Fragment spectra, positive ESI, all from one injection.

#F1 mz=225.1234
68.050:245[C4H6N+] 110.060:999[C6H8NO+] 128.071:399[C6H10NO2+ loss of C5H7NO] 140.071:77[C7H10NO2+ loss of C4H7NO] 225.124:187[C11H17N2O3+ (precursor)]
-> C11H17N2O3+; most likely C11H16N2O3 as [M+H]+. No structure assigned. Estimated probability 0.94. tR 3.4 min.

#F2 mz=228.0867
57.034:330[C3H5O+] 62.024:332[CH4NO2+] 95.050:158[C6H7O+] 107.049:278[C7H7O+] 118.050:999[C4H8NO3+] 119.049:472[C8H7O+] 121.029:189[C7H5O2+] 121.065:229[C8H9O+] 137.060:313[C8H9O2+ loss of C2H5NO3] 149.060:730[C9H9O2+ loss of CH5NO3]
-> C10H14NO5+; most likely C10H13NO5 as [M+H]+. No structure assigned. Estimated probability 1.00. tR 3.4 min.
Structure candidates for C10H13NO5 [M+H]+, most likely first: [2-hydroxy-3-(2-hydroxyphenoxy)propyl] carbamate, NC(=O)OCC(O)COc1ccccc1O, p=0.48; not listed, p=0.52

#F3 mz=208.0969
55.055:109[C4H7+] 84.081:320[C5H10N+] 101.060:101[C5H9O2+] 108.045:161[C6H6NO+] 112.076:999[C6H10NO+ loss of C5H4O2] 120.056:730 120.081:123[C8H10N+ loss of C3H4O3] 140.071:218[C7H10NO2+ loss of C4H4O] 180.101:78[C10H14NO2+ loss of CO] 208.096:213[C11H14NO3+ (precursor)]
-> Composition C11H14NO3+; not identified further. Estimated probability 0.99. tR 3.4 min.

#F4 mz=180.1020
69.034:152[C4H5O+] 80.050:381[C5H6N+] 101.060:146[C5H9O2+ loss of C5H5N] 112.076:228[C6H10NO+ loss of C4H4O] 120.081:150[C8H10N+ loss of C2H4O2] 138.091:242[C8H12NO+ loss of C2H2O] 150.091:185[C9H12NO+ loss of CH2O] 162.091:991[C10H12NO+ loss of H2O] 165.012:622 180.102:999[C10H14NO2+ (precursor)]
-> Composition C10H14NO2+; not identified further. Estimated probability 0.99. tR 3.5 min.

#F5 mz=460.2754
73.029:162[C3H5O2+] 74.097:204 87.044:43[C4H7O2+] 89.060:199[C4H9O2+] 99.045:999[C5H7O2+] 103.075:36 117.055:172[C5H9O3+] 133.085:79[C6H13O3+] 161.080:41[C7H13O4+] 218.814:113
-> Composition C19H42NO11+; not identified further. Estimated probability 0.92. tR 3.5 min.

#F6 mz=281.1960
59.050:335[C3H7O+] 87.044:45[C4H7O2+] 89.060:999[C4H9O2+] 103.076:34 147.102:62[C7H15O3+] 266.999:44
-> C13H29O6+; most likely C13H28O6 as [M+H]+. No structure assigned. Class: Organooxygen compounds. Estimated probability 0.92. tR 3.5 min.
Structure candidates for C13H28O6 [M+H]+, most likely first: CC(O)COC(C)COC(C)COCCOCCO (in silico), p=0.06; CC(CO)OCC(C)OCC(C)OCCOCCO (in silico), p=0.06; OCCCOCCCOCCCOCCOCCO (in silico), p=0.03; not listed, p=0.85

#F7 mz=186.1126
55.055:56[C4H7+] 83.086:171[C6H11+] 126.091:999[C7H12NO+ loss of C2H4O2] 186.112:240[C9H16NO3+ (precursor)]
-> Composition C9H16NO3+; not identified further. Estimated probability 0.99. tR 3.5 min.

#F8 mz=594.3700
74.097:48 87.044:102[C4H7O2+] 89.060:999[C4H9O2+] 101.060:107[C5H9O2+] 133.086:615[C6H13O3+] 145.085:59[C7H13O3+] 177.112:120[C8H17O4+] 189.112:36 215.909:35
-> C25H56NO14+; most likely C25H52O14 as [M+NH4]+. No structure assigned. Class: Glycerolipids. Estimated probability 0.97. tR 3.5 min.
Structure candidates for C25H52O14 [M+NH4]+, most likely first: OCCOCCOCCOCCOCCOCCOCC(O)COCCOCCOCCOCCOCCO (in silico), p=0.07; OCCOCCOCCOCCOCCOCCOCCOCCOCCOCCOCCOCC(O)CO (in silico), p=0.05; COC(O)COCCOCCOCCOCCOCCOCCOCCOCCOCCOCCOCCO, p=0.04; OCCOCCOCCOCCOCCOCCOCCOCC(O)COCCOCCOCCOCCO (in silico), p=0.03; not listed, p=0.81

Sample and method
Source given for the study: environmental samples
Instrument: Q Exactive HF
Preparation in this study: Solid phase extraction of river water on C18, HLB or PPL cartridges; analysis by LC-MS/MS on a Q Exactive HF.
Sample metadata: material: river water dissolved organic matter; extract: HLB solid phase extraction
Title: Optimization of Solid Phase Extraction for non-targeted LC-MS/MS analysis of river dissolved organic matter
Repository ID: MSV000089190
